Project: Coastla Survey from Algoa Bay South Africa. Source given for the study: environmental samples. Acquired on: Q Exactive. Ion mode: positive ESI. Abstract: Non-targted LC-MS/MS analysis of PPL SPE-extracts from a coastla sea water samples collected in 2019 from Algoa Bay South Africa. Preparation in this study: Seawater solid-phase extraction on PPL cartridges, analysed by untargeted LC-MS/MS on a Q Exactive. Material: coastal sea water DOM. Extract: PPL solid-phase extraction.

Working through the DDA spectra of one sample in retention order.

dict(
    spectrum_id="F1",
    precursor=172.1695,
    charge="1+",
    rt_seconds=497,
    data=[(111.0805, 0.011), (112.0759, 0.010), (116.1073, 0.204, "C6H14NO+ (loss of C4H8)"), (126.0915, 0.007), (130.1591, 0.197, "C8H20N+ (loss of C2H2O)"), (154.0859, 0.005), (172.1695, 1.000, "precursor")]
)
Likely formula C10H21NO ([M+H]+, ion C10H22NO+). (p = 0.98).
Chance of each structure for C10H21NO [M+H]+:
  N,N-Dibutylacetamide, CCCCN(CCCC)C(C)=O, p=0.17
  not listed, p=0.83

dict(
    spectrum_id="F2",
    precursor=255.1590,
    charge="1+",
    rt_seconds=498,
    data=[(95.0860, 0.084, "C7H11+ (loss of C7H12O4)"), (107.0859, 0.076, "C8H11+ (loss of C6H12O4)"), (109.1015, 0.223, "C8H13+ (loss of C6H10O4)"), (111.0810, 0.078, "C7H11O+ (loss of C7H12O3)"), (121.1014, 0.088, "C9H13+ (loss of C5H10O4)"), (125.0963, 0.075, "C8H13O+ (loss of C6H10O3)"), (133.1013, 0.061, "C10H13+ (loss of C4H10O4)"), (135.0807, 0.105, "C9H11O+ (loss of C5H12O3)"), (135.1169, 0.069, "C10H15+ (loss of C4H8O4)"), (137.0960, 0.094, "C9H13O+ (loss of C5H10O3)"), (139.0753, 0.146, "C8H11O2+ (loss of C6H12O2)"), (149.0963, 0.053, "C10H13O+ (loss of C4H10O3)"), (149.1323, 0.156, "C11H17+ (loss of C3H6O4)"), (151.1483, 0.099, "C11H19+ (loss of C3H4O4)"), (153.0909, 0.048, "C9H13O2+ (loss of C5H10O2)"), (159.1170, 0.054, "C12H15+ (loss of C2H8O4)"), (163.1120, 0.050, "C11H15O+ (loss of C3H8O3)"), (167.1425, 0.086, "C11H19O+ (loss of C3H4O3)"), (177.0915, 0.049, "C11H13O2+ (loss of C3H10O2)"), (177.1270, 0.056, "C12H17O+ (loss of C2H6O3)"), (181.0860, 0.050, "C10H13O3+ (loss of C4H10O)"), (191.1061, 0.056), (191.1431, 0.079, "C13H19O+ (loss of CH2O2 + H2O)"), (195.1379, 1.000, "C12H19O2+ (loss of C2H4O2)"), (209.1173, 0.053, "C12H17O3+ (loss of C2H6O)"), (237.1112, 0.046), (237.1494, 0.046, "C14H21O3+ (loss of H2O)"), (255.1601, 0.096, "precursor")]
)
Ion formula C14H23O4+; adduct and structure open. (p = 0.99)

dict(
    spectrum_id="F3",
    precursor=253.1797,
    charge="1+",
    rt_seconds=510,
    data=[(81.0704, 0.126, "C6H9+ (loss of C9H16O3)"), (91.0547, 0.030), (93.0704, 0.155, "C7H9+ (loss of C8H16O3)"), (95.0859, 0.096, "C7H11+ (loss of C8H14O3)"), (105.0702, 0.070, "C8H9+ (loss of C7H16O3)"), (107.0859, 0.076, "C8H11+ (loss of C7H14O3)"), (109.0651, 0.189, "C7H9O+ (loss of C8H16O2)"), (109.1015, 0.072, "C8H13+ (loss of C7H12O3)"), (119.0857, 0.062, "C9H11+ (loss of C6H14O3)"), (121.0650, 0.047, "C8H9O+ (loss of C7H16O2)"), (121.1014, 0.049, "C9H13+ (loss of C6H12O3)"), (123.1174, 0.048, "C9H15+ (loss of C6H10O3)"), (131.0856, 0.031), (133.1013, 0.123, "C10H13+ (loss of C5H12O3)"), (147.0804, 0.044), (147.1168, 0.057, "C11H15+ (loss of C4H10O3)"), (161.0959, 0.074), (163.1479, 0.076, "C12H19+ (loss of C3H6O3)"), (175.1117, 0.032), (180.0806, 0.031), (189.1278, 0.030), (189.1636, 0.137, "C14H21+ (loss of CH2O2 + H2O)"), (207.1378, 0.028), (207.1744, 0.152, "C14H23O+ (loss of CH2O2)"), (210.0913, 0.030), (235.1357, 0.031), (235.1691, 1.000, "C15H23O2+ (loss of H2O)"), (253.1783, 0.065, "precursor")]
)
Likely formula C15H24O3 ([M+H]+, ion C15H25O3+). (p = 0.89)

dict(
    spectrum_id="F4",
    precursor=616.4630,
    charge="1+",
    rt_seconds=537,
    data=[(99.0814, 0.033), (115.0756, 0.090, "C6H11O2+"), (117.0912, 1.000, "C6H13O2+"), (133.8472, 0.034), (175.1329, 0.389, "C9H19O3+"), (233.1545, 0.036), (233.1734, 0.164)]
)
[M+NH4]+ of C30H62O11: PPG (10), CC(O)COC(C)COC(C)COC(C)COC(C)COC(C)COC(C)COC(C)COC(C)COC(C)CO, or an isomer much like it. (p = 0.94).
Chance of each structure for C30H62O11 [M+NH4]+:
  PPG (10), CC(O)COC(C)COC(C)COC(C)COC(C)COC(C)COC(C)COC(C)COC(C)COC(C)CO, p=0.47
  CC(O)COC(C)COC(C)COC(C)COC(C)COCC(C)OCC(C)OCC(C)OCC(C)OCC(C)O, p=0.10
  not listed, p=0.43

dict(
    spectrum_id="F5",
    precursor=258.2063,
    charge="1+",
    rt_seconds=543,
    data=[(81.0704, 0.100, "C6H9+ (loss of C8H19NO3)"), (83.0861, 0.065, "C6H11+ (loss of C8H17NO3)"), (93.0703, 0.046, "C7H9+ (loss of C7H19NO3)"), (95.0861, 0.091, "C7H11+ (loss of C7H17NO3)"), (97.0652, 0.036), (97.1016, 0.062, "C7H13+ (loss of C7H15NO3)"), (107.0859, 0.090, "C8H11+ (loss of C6H17NO3)"), (109.1016, 0.021), (111.0806, 0.033), (121.1014, 0.076, "C9H13+ (loss of C5H15NO3)"), (124.1122, 0.023), (125.0967, 0.022), (131.0855, 0.035), (135.1171, 0.026), (147.1172, 0.022), (163.1480, 0.206, "C12H19+ (loss of C2H9NO3)"), (173.1326, 0.078, "C13H17+ (loss of CH11NO3)"), (180.1746, 0.258, "C12H22N+ (loss of C2H6O3)"), (181.1588, 0.095, "C12H21O+ (loss of C2H7NO2)"), (198.1851, 0.036), (208.1694, 0.083, "C13H22NO+ (loss of CH6O2)"), (223.1693, 0.044, "C14H23O2+ (loss of H2O + NH3)"), (226.1801, 1.000, "C13H24NO2+ (loss of CH4O)"), (241.1797, 0.029)]
)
Ion formula C14H28NO3+; adduct and structure open. (p = 1.00)

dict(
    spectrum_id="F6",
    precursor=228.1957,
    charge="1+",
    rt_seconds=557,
    data=[(79.0548, 0.048, "C6H7+ (loss of C7H19NO2)"), (81.0704, 0.427, "C6H9+ (loss of C7H17NO2)"), (83.0861, 0.370, "C6H11+ (loss of C7H15NO2)"), (85.0655, 0.065, "C5H9O+ (loss of C8H17NO)"), (91.0548, 0.071, "C7H7+ (loss of C6H19NO2)"), (93.0703, 0.115, "C7H9+ (loss of C6H17NO2)"), (95.0860, 1.000, "C7H11+ (loss of C6H15NO2)"), (97.0653, 0.087, "C6H9O+ (loss of C7H17NO)"), (97.1016, 0.280, "C7H13+ (loss of C6H13NO2)"), (99.0809, 0.050, "C6H11O+ (loss of C7H15NO)"), (105.0703, 0.072, "C8H9+ (loss of C5H17NO2)"), (107.0859, 0.100, "C8H11+ (loss of C5H15NO2)"), (109.1015, 0.620, "C8H13+ (loss of C5H13NO2)"), (111.0807, 0.130, "C7H11O+ (loss of C6H15NO)"), (119.0859, 0.167, "C9H11+ (loss of C4H15NO2)"), (121.1017, 0.057, "C9H13+ (loss of C4H13NO2)"), (123.0810, 0.062, "C8H11O+ (loss of C5H15NO)"), (123.1173, 0.101, "C9H15+ (loss of C4H11NO2)"), (133.1013, 0.196, "C10H13+ (loss of C3H13NO2)"), (135.1174, 0.087, "C10H15+ (loss of C3H11NO2)"), (137.0961, 0.099), (147.1164, 0.116, "C11H15+ (loss of C2H11NO2)"), (149.1328, 0.078, "C11H17+ (loss of C2H9NO2)"), (151.1484, 0.084, "C11H19+ (loss of C2H7NO2)"), (175.1481, 0.674, "C13H19+ (loss of 2 H2O + NH3)"), (193.1586, 0.292, "C13H21O+ (loss of H2O + NH3)"), (211.1706, 0.069, "C13H23O2+ (loss of NH3)"), (228.1959, 0.148, "precursor")]
)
Ion formula C13H26NO2+; adduct and structure open. Likely class: Fatty Acyls. (p = 1.00)

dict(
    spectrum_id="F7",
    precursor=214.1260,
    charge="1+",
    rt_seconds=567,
    data=[(102.0012, 1.000, "C3H4NOS+ (loss of C8H16)"), (131.9296, 0.021), (149.9404, 0.039), (154.1226, 0.021), (214.1258, 0.495, "precursor")]
)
Best structure, with high confidence: Octhilinone, CCCCCCCCn1sccc1=O (C11H19NOS, [M+H]+). (p = 0.93).
Chance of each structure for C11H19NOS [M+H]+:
  Octhilinone, CCCCCCCCn1sccc1=O, p=0.93
  2-octoxy-1,3-thiazole, CCCCCCCCOc1nccs1, p=0.03
  not listed, p=0.04

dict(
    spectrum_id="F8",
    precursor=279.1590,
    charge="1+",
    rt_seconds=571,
    data=[(80.9484, 0.465), (81.0704, 0.201, "C6H9+ (loss of C10H14O4)"), (95.0858, 0.186, "C7H11+ (loss of C9H12O4)"), (107.0859, 0.266, "C8H11+ (loss of C8H12O4)"), (119.0858, 0.215, "C9H11+ (loss of C7H12O4)"), (121.1014, 0.191, "C9H13+ (loss of C7H10O4)"), (145.1005, 0.244), (159.1168, 0.231, "C12H15+ (loss of C4H8O4)"), (163.1119, 0.188, "C11H15O+ (loss of C5H8O3)"), (173.0968, 0.250, "C12H13O+ (loss of C4H10O3)"), (173.1330, 0.193, "C13H17+ (loss of C3H6O4)"), (177.0912, 0.224, "C11H13O2+ (loss of C5H10O2)"), (187.1124, 0.275, "C13H15O+ (loss of C3H8O3)"), (201.1272, 0.291, "C14H17O+ (loss of C2H6O3)"), (205.1224, 0.200, "C13H17O2+ (loss of C3H6O2)"), (215.1065, 0.189, "C14H15O2+ (loss of C2H8O2)"), (219.0564, 0.983), (219.1021, 0.205, "C13H15O3+ (loss of C3H8O)"), (219.1371, 0.391), (223.1328, 0.300, "C13H19O3+ (loss of C3H4O)"), (229.1222, 0.186, "C15H17O2+ (loss of CH6O2)"), (233.1170, 0.229, "C14H17O3+ (loss of C2H6O)"), (233.1534, 1.000, "C15H21O2+ (loss of CH2O2)"), (247.1338, 0.199, "C15H19O3+ (loss of CH4O)"), (261.1139, 0.203), (261.1467, 0.301), (261.1849, 0.509), (279.1596, 0.421, "precursor")]
)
Ion formula C16H23O4+; adduct and structure open. (p = 1.00)

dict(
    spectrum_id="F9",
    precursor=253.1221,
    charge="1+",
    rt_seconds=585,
    data=[(105.0338, 0.060, "C7H5O+ (loss of C10H12O)"), (119.0857, 0.023), (175.0753, 0.833, "C11H11O2+ (loss of C6H6)"), (178.0775, 0.027), (193.1011, 0.023), (207.0804, 0.111, "C15H11O+ (loss of C2H6O)"), (220.0881, 0.048), (235.1116, 1.000, "C17H15O+ (loss of H2O)"), (253.1221, 0.643, "precursor")]
)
Likely formula C17H16O2 ([M+H]+, ion C17H17O2+). (p = 0.99)

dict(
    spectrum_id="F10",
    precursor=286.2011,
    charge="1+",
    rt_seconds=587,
    data=[(95.0858, 0.048, "C7H11+ (loss of C8H17NO4)"), (107.0859, 0.034), (109.1014, 0.114, "C8H13+ (loss of C7H15NO4)"), (123.0806, 0.029), (135.0804, 0.093, "C9H11O+ (loss of C6H17NO3)"), (135.1169, 0.030), (137.0958, 0.073, "C9H13O+ (loss of C6H15NO3)"), (139.0753, 0.083, "C8H11O2+ (loss of C7H17NO2)"), (149.1324, 0.087, "C11H17+ (loss of C4H11NO4)"), (151.1481, 0.066, "C11H19+ (loss of C4H9NO4)"), (163.1480, 0.025), (167.1430, 0.041, "C11H19O+ (loss of C4H9NO3)"), (175.1483, 0.035), (191.1431, 0.080, "C13H19O+ (loss of C2H9NO3)"), (193.1586, 0.095, "C13H21O+ (loss of C2H7NO3)"), (195.1379, 1.000, "C12H19O2+ (loss of C3H9NO2)"), (205.1230, 0.026), (223.1330, 0.031), (223.1688, 0.026), (233.1174, 0.033), (233.1546, 0.036), (237.1494, 0.073, "C14H21O3+ (loss of CH7NO)"), (251.1279, 0.068), (251.1640, 0.041, "C15H23O3+ (loss of H2O + NH3)"), (251.2006, 0.057), (255.1585, 0.027), (269.1398, 0.047), (269.1747, 0.759, "C15H25O4+ (loss of NH3)")]
)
Ion formula C15H28NO4+; adduct and structure open. (p = 1.00)

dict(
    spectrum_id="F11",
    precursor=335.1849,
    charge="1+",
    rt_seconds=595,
    data=[(93.0703, 0.313, "C7H9+"), (95.0860, 0.290, "C7H11+"), (105.0702, 0.349, "C8H9+"), (107.0859, 0.323, "C8H11+"), (109.1018, 0.296, "C8H13+"), (117.0549, 1.000, "C5H9O3+"), (119.0858, 0.406, "C9H11+"), (121.1011, 0.282, "C9H13+"), (135.0806, 0.268, "C9H11O+"), (145.1012, 0.398, "C11H13+ (loss of C8H14O5)"), (147.0806, 0.334, "C10H11O+ (loss of C9H16O4)"), (147.1171, 0.306, "C11H15+ (loss of C8H12O5)"), (159.1169, 0.325, "C12H15+ (loss of C7H12O5)"), (173.1323, 0.290, "C13H17+ (loss of C6H10O5)"), (187.1117, 0.295, "C13H15O+ (loss of C6H12O4)"), (201.1275, 0.399, "C14H17O+ (loss of C5H10O4)"), (229.1220, 0.289, "C15H17O2+ (loss of C4H10O3)"), (229.1580, 0.275), (243.1369, 0.579), (257.1180, 0.296, "C16H17O3+ (loss of C3H10O2)"), (257.1537, 0.518, "C17H21O2+ (loss of C2H6O3)"), (271.1698, 0.421, "C18H23O2+ (loss of CH2O2 + H2O)"), (275.1649, 0.394, "C17H23O3+ (loss of C2H4O2)"), (303.1590, 0.356, "C18H23O4+ (loss of CH4O)"), (317.1386, 0.286), (317.1753, 0.632, "C19H25O4+ (loss of H2O)"), (317.2113, 0.372), (335.1840, 0.952, "precursor")]
)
Ion formula C19H27O5+; adduct and structure open. (p = 1.00)

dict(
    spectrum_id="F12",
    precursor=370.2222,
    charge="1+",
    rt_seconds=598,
    data=[(83.0862, 0.445, "C6H11+"), (95.0862, 0.065, "C7H11+"), (107.0859, 0.061, "C8H11+"), (111.0808, 0.162, "C7H11O+"), (112.1121, 0.061), (117.0549, 1.000, "C5H9O3+"), (121.0652, 0.058, "C8H9O+"), (124.0871, 0.102), (135.0805, 0.061, "C9H11O+"), (143.1067, 0.873, "C8H15O2+"), (151.0754, 0.064, "C9H11O2+"), (177.0550, 0.089, "C10H9O3+ (loss of C9H23NO3)"), (211.0964, 0.072, "C11H15O4+ (loss of C8H17NO2)"), (237.0762, 0.074), (237.1112, 0.123), (243.1377, 0.070, "C16H19O2+ (loss of C3H13NO4)"), (251.1283, 0.086, "C14H19O4+ (loss of C5H13NO2)"), (261.1485, 0.233, "C16H21O3+ (loss of C3H11NO3)"), (275.1646, 0.084, "C17H23O3+ (loss of C2H9NO3)"), (296.3320, 0.084), (303.1604, 0.061, "C18H23O4+ (loss of CH9NO2)"), (317.1748, 0.059, "C19H25O4+ (loss of 2 H2O + NH3)"), (321.1696, 0.601, "C18H25O5+ (loss of CH7NO)"), (325.3295, 0.073), (329.1729, 0.067), (335.1493, 0.093), (335.1854, 0.141, "C19H27O5+ (loss of H2O + NH3)"), (353.1603, 0.058)]
)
Likely formula C19H28O6 ([M+NH4]+, ion C19H32NO6+). (p = 0.95)

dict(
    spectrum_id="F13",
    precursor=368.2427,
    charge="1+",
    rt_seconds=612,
    data=[(81.0705, 0.097, "C6H9+"), (85.0653, 0.061, "C5H9O+"), (95.0860, 0.053, "C7H11+"), (107.0860, 0.048, "C8H11+"), (113.0962, 0.165, "C7H13O+"), (117.0548, 1.000, "C5H9O3+"), (119.0858, 0.044, "C9H11+"), (121.0647, 0.043, "C8H9O+"), (123.1170, 0.155, "C9H15+"), (135.0803, 0.044, "C9H11O+"), (141.1273, 0.323, "C9H17O+"), (145.0858, 0.078, "C7H13O3+"), (145.1012, 0.044, "C11H13+"), (163.1118, 0.057, "C11H15O+"), (171.1017, 0.242, "C9H15O3+ (loss of C11H19NO2)"), (237.1129, 0.059, "C13H17O4+ (loss of C7H17NO)"), (265.1436, 0.071, "C15H21O4+ (loss of C5H13NO)"), (273.1492, 0.079, "C17H21O3+ (loss of C3H13NO2)"), (273.1851, 0.059, "C18H25O2+ (loss of C2H9NO3)"), (279.1588, 0.273, "C16H23O4+ (loss of C4H11NO)"), (293.1747, 0.093, "C17H25O4+ (loss of C3H9NO)"), (301.1802, 0.043, "C19H25O3+ (loss of CH9NO2)"), (327.0779, 0.108), (333.1689, 0.064), (333.2059, 0.113, "C20H29O4+ (loss of H2O + NH3)"), (351.1433, 0.042), (351.1794, 0.073), (351.2173, 0.063, "C20H31O5+ (loss of NH3)")]
)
Ion formula C20H34NO5+; adduct and structure open. (p = 1.00)

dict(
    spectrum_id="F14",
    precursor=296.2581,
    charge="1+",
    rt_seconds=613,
    data=[(79.0549, 0.151, "C6H7+"), (81.0705, 0.766, "C6H9+"), (83.0862, 0.235, "C6H11+"), (93.0704, 0.337, "C7H9+"), (95.0860, 0.483, "C7H11+"), (107.0860, 0.271, "C8H11+ (loss of C10H23NO2)"), (109.1015, 0.365, "C8H13+ (loss of C10H21NO2)"), (121.1015, 0.459, "C9H13+ (loss of C9H21NO2)"), (123.0807, 0.164, "C8H11O+ (loss of C10H23NO)"), (123.1171, 0.252, "C9H15+ (loss of C9H19NO2)"), (127.1118, 0.213, "C8H15O+ (loss of C10H19NO)"), (135.1170, 0.332, "C10H15+ (loss of C8H19NO2)"), (141.1274, 0.454, "C9H17O+ (loss of C9H17NO)"), (149.1324, 0.164, "C11H17+ (loss of C7H17NO2)"), (153.1274, 0.324, "C10H17O+ (loss of C8H17NO)"), (173.1331, 0.148), (183.1380, 0.256, "C11H19O2+ (loss of C7H15N)"), (219.1382, 0.161), (221.1170, 0.272), (233.1535, 0.156), (243.2106, 0.160, "C18H27+ (loss of 2 H2O + NH3)"), (251.2377, 0.162, "C17H31O+ (loss of CH3NO)"), (261.1133, 0.158), (261.1478, 0.189), (261.2208, 0.273), (279.1231, 0.209), (279.2316, 1.000, "C18H31O2+ (loss of NH3)"), (296.2590, 0.292, "precursor")]
)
Ion formula C18H34NO2+; adduct and structure open. (p = 1.00)

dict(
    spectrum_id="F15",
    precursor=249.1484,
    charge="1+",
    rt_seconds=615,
    data=[(81.0704, 0.068, "C6H9+ (loss of C9H12O3)"), (95.0860, 0.074, "C7H11+ (loss of C8H10O3)"), (105.0701, 0.095, "C8H9+ (loss of C7H12O3)"), (107.0859, 0.081, "C8H11+ (loss of C7H10O3)"), (119.0856, 0.108, "C9H11+ (loss of C6H10O3)"), (133.1013, 0.099, "C10H13+ (loss of C5H8O3)"), (137.0598, 0.150, "C8H9O2+ (loss of C7H12O)"), (143.0855, 0.073, "C11H11+ (loss of C4H10O3)"), (145.1011, 0.081, "C11H13+ (loss of C4H8O3)"), (147.0805, 0.071, "C10H11O+ (loss of C5H10O2)"), (147.1169, 0.087, "C11H15+ (loss of C4H6O3)"), (157.1015, 0.072, "C12H13+ (loss of C3H8O3)"), (161.0959, 0.127, "C11H13O+ (loss of C4H8O2)"), (161.1324, 0.095, "C12H17+ (loss of C3H4O3)"), (171.1165, 0.067, "C13H15+ (loss of C2H6O3)"), (175.0749, 0.076, "C11H11O2+ (loss of C4H10O)"), (175.1113, 0.142, "C12H15O+ (loss of C3H6O2)"), (175.1481, 0.104, "C13H19+ (loss of C2H2O3)"), (185.1324, 0.091, "C14H17+ (loss of CH2O2 + H2O)"), (189.0904, 0.114), (189.1270, 0.160, "C13H17O+ (loss of C2H4O2)"), (189.1638, 0.081), (193.0861, 0.099, "C11H13O3+ (loss of C4H8)"), (193.1223, 1.000, "C12H17O2+ (loss of C3H4O)"), (203.1434, 0.114, "C14H19O+ (loss of CH2O2)"), (231.1020, 0.072), (231.1362, 0.168), (249.1498, 0.237, "precursor")]
)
Ion formula C15H21O3+; adduct and structure open. (p = 1.00)

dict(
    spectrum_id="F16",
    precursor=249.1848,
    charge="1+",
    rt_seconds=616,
    data=[(95.0859, 0.053, "C7H11+ (loss of C9H14O2)"), (105.0704, 0.084, "C8H9+ (loss of C8H16O2)"), (107.0860, 0.055, "C8H11+ (loss of C8H14O2)"), (119.0858, 0.085, "C9H11+ (loss of C7H14O2)"), (133.1015, 0.086, "C10H13+ (loss of C6H12O2)"), (137.0597, 0.097, "C8H9O2+ (loss of C8H16)"), (145.1012, 0.063, "C11H13+ (loss of C5H12O2)"), (147.0804, 0.049, "C10H11O+ (loss of C6H14O)"), (147.1167, 0.076, "C11H15+ (loss of C5H10O2)"), (157.1015, 0.059), (161.0964, 0.083, "C11H13O+ (loss of C5H12O)"), (161.1324, 0.053, "C12H17+ (loss of C4H8O2)"), (173.0954, 0.053), (175.0748, 0.059), (175.1119, 0.083, "C12H15O+ (loss of C4H10O)"), (175.1482, 0.091, "C13H19+ (loss of C3H6O2)"), (185.1329, 0.053, "C14H17+ (loss of C2H8O2)"), (189.0902, 0.084), (189.1272, 0.109, "C13H17O+ (loss of C3H8O)"), (189.1637, 0.068, "C14H21+ (loss of C2H4O2)"), (193.0857, 0.080), (193.1223, 0.669, "C12H17O2+ (loss of C4H8)"), (203.1060, 0.066), (203.1430, 0.118, "C14H19O+ (loss of C2H6O)"), (204.1021, 0.049), (231.0979, 0.062), (231.1367, 0.141), (249.1846, 1.000, "precursor")]
)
Ion formula C16H25O2+; adduct and structure open. (p = 0.99)

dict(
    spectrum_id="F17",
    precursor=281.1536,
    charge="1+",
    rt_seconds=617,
    data=[(81.0705, 0.035), (91.0548, 0.034), (93.0702, 0.025), (95.0860, 0.051, "C7H11+ (loss of C12H10O2)"), (105.0338, 0.062, "C7H5O+ (loss of C12H16O)"), (107.0856, 0.035), (109.1014, 0.026), (119.0857, 0.058, "C9H11+ (loss of C10H10O2)"), (123.0807, 0.025), (133.0648, 0.034), (133.1009, 0.032), (147.0810, 0.029), (147.1169, 0.026), (157.1013, 0.029), (161.0960, 0.029), (161.1322, 0.027), (175.0754, 1.000, "C11H11O2+ (loss of C8H10)"), (175.1110, 0.029), (203.1064, 0.033), (207.0823, 0.024), (217.1218, 0.035), (235.1122, 0.062, "C17H15O+ (loss of C2H6O)"), (235.1484, 0.035), (235.1699, 0.046), (248.1194, 0.054), (263.0868, 0.026), (263.1432, 0.905, "C19H19O+ (loss of H2O)"), (281.1539, 0.465, "precursor")]
)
Likely formula C19H20O2 ([M+H]+, ion C19H21O2+). (p = 0.80)

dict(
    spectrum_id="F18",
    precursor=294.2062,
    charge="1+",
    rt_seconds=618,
    data=[(137.0596, 0.023), (161.0961, 0.390, "C11H13O+ (loss of C6H15NO2)"), (165.0546, 0.211, "C9H9O3+ (loss of C8H19N)"), (175.1117, 0.109, "C12H15O+ (loss of C5H13NO2)"), (179.1066, 0.101, "C11H15O2+ (loss of C6H13NO)"), (203.1066, 0.435), (217.1221, 0.034), (221.1172, 1.000, "C13H17O3+ (loss of C4H11N)"), (231.1376, 0.035), (234.1504, 0.024), (262.1442, 0.023), (277.1440, 0.024), (277.1792, 0.030), (294.2066, 0.027, "precursor")]
)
Ion formula C17H28NO3+; adduct and structure open. (p = 1.00)

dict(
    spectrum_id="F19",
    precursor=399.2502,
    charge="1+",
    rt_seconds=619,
    data=[(83.0861, 0.270, "C6H11+"), (98.9846, 0.229, "H4O4P+"), (101.0965, 0.265, "C6H13O+"), (117.0549, 0.024), (124.9999, 0.065, "C2H6O4P+"), (142.1226, 0.030), (143.0104, 0.179, "C2H8O5P+"), (199.0730, 1.000, "C6H16O5P+"), (243.0995, 0.033, "C8H20O6P+ (loss of C10H20O)"), (296.2943, 0.069), (299.1617, 0.359, "C12H28O6P+ (loss of C6H12O)"), (343.1304, 0.035)]
)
Level 3: C18H39O7P | [M+H]+ | Tri(butoxyethyl)phosphate or isomer | CCCCOCCOP(=O)(OCCOCCCC)OCCOCCCC

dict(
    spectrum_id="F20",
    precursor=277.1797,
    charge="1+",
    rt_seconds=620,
    data=[(93.0702, 0.066, "C7H9+ (loss of C10H16O3)"), (95.0860, 0.072, "C7H11+ (loss of C10H14O3)"), (105.0705, 0.071, "C8H9+ (loss of C9H16O3)"), (107.0857, 0.070, "C8H11+ (loss of C9H14O3)"), (119.0858, 0.077, "C9H11+ (loss of C8H14O3)"), (131.0860, 0.070, "C10H11+ (loss of C7H14O3)"), (133.1012, 0.066, "C10H13+ (loss of C7H12O3)"), (157.1014, 0.090, "C12H13+ (loss of C5H12O3)"), (161.0960, 0.133, "C11H13O+ (loss of C6H12O2)"), (165.0547, 0.121, "C9H9O3+ (loss of C8H16)"), (171.1170, 0.101, "C13H15+ (loss of C4H10O3)"), (175.1122, 0.087, "C12H15O+ (loss of C5H10O2)"), (175.1483, 0.065, "C13H19+ (loss of C4H6O3)"), (179.1070, 0.161, "C11H15O2+ (loss of C6H10O)"), (189.1275, 0.067, "C13H17O+ (loss of C4H8O2)"), (193.0495, 0.257), (199.1118, 0.124, "C14H15O+ (loss of C3H10O2)"), (203.1058, 0.157), (217.1219, 0.229, "C14H17O2+ (loss of C3H8O)"), (217.1582, 0.064, "C15H21O+ (loss of C2H4O2)"), (221.1164, 0.079), (231.1373, 0.097), (235.1692, 1.000, "C15H23O2+ (loss of C2H2O)"), (236.1731, 0.100), (245.1161, 0.077), (259.1332, 0.155), (259.1676, 0.097), (277.1802, 0.958, "precursor")]
)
Ion formula C17H25O3+; adduct and structure open. (p = 1.00)
